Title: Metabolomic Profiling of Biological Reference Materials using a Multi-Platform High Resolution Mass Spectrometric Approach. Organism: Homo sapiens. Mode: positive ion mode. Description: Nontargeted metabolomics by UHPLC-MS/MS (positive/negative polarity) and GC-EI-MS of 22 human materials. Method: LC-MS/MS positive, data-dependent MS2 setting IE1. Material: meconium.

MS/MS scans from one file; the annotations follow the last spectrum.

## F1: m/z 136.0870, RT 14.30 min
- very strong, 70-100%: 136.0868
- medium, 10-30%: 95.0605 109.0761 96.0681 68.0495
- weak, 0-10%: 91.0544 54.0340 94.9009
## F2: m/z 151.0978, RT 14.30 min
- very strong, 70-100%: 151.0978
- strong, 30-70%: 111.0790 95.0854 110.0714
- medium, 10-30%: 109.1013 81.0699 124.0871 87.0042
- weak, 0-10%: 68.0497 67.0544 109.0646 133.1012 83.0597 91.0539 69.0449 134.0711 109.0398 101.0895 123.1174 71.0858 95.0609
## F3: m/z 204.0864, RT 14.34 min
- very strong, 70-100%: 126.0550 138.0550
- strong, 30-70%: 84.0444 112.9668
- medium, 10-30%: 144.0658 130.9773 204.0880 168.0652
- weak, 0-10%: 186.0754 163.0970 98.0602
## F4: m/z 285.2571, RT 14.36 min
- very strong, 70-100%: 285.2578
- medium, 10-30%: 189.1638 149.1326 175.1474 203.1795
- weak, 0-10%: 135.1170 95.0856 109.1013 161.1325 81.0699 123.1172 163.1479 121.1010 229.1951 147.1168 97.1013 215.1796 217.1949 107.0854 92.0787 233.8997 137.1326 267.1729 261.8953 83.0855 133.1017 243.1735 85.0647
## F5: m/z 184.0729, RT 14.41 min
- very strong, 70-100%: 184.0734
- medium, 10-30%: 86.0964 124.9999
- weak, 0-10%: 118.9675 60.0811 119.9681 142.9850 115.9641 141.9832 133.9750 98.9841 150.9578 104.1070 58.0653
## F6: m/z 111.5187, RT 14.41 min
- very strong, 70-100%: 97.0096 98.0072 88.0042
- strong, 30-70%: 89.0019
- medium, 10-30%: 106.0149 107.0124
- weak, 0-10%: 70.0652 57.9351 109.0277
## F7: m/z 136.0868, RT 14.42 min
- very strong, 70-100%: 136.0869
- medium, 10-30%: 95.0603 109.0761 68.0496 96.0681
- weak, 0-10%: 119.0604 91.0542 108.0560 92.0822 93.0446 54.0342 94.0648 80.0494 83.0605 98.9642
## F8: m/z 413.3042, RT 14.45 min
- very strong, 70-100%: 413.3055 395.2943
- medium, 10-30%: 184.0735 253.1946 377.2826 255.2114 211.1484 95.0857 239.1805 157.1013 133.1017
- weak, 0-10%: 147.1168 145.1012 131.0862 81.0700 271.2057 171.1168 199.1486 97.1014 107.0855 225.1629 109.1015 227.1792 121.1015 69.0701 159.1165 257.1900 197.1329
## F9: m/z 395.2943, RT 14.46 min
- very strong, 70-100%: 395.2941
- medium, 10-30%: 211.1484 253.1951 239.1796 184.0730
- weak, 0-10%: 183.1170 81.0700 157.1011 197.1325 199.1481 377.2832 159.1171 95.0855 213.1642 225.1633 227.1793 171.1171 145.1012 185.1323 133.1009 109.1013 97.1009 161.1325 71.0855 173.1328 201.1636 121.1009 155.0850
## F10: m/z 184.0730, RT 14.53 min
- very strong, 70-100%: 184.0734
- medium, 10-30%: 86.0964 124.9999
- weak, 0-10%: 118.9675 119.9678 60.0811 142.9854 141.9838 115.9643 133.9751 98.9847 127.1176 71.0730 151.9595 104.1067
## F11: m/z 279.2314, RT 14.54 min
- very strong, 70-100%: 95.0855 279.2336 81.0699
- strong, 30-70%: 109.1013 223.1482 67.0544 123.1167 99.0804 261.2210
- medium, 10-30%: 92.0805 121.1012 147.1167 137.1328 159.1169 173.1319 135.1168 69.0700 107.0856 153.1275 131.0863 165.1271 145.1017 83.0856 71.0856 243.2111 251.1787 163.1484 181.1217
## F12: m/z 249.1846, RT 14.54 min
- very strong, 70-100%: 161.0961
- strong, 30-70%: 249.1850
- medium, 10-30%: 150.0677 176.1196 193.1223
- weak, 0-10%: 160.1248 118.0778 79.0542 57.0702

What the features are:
F1 (136.0870): The ion is C7H10N3+.
F2 (151.0978): The ion is C7H11N4+.
F3 (204.0864): The ion is C8H14NO5+. Likely class: Organooxygen compounds.
F4 (285.2571): The ion is C21H33+. Likely class: Steroids and steroid derivatives.
Ranked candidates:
pregnanediol, CC(O)C1CCC2C3CCC4CC(O)CCC4(C)C3CCC12C as [M+H-2H2O]+ (23%)
5alpha-pregnene-3beta-ol, C=CC1CCC2C3CCC4CC(O)CCC4(C)C3CCC12C as [M+H-H2O]+ (4%)
none of these (73%)
F5 (184.0729): The ion is C5H15NO4P+. Likely class: Organonitrogen compounds.
F6 (111.5187): Not annotated.
F7 (136.0868): The ion is C7H10N3+.
F8 (413.3042): The ion is C27H41O3+. Likely class: Steroids and steroid derivatives.
Ranked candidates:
Calcipotriol, C=C1C(=CC=C2CCCC3(C)C2CCC3C(C)C=CC(O)C2CC2)CC(O)CC1O as [M+H]+ (30%)
7beta,12alpha-Dihydroxy-3-oxo-5beta-cholestan-26-oic acid, CC(CCCC(C)C1CCC2C3C(O)CC4CC(=O)CCC4(C)C3CC(O)C12C)C(=O)O as [M+H-2H2O]+ (16%)
none of these (54%)
F9 (395.2943): Formula only (level 4): ion C27H39O2+; adduct uncertain. May be an in-source fragment of F8.
F10 (184.0730): The ion is C5H15NO4P+. Likely class: Organonitrogen compounds.
F11 (279.2314): The ion is C18H31O2+.
F12 (249.1846): The ion is C16H25O2+.
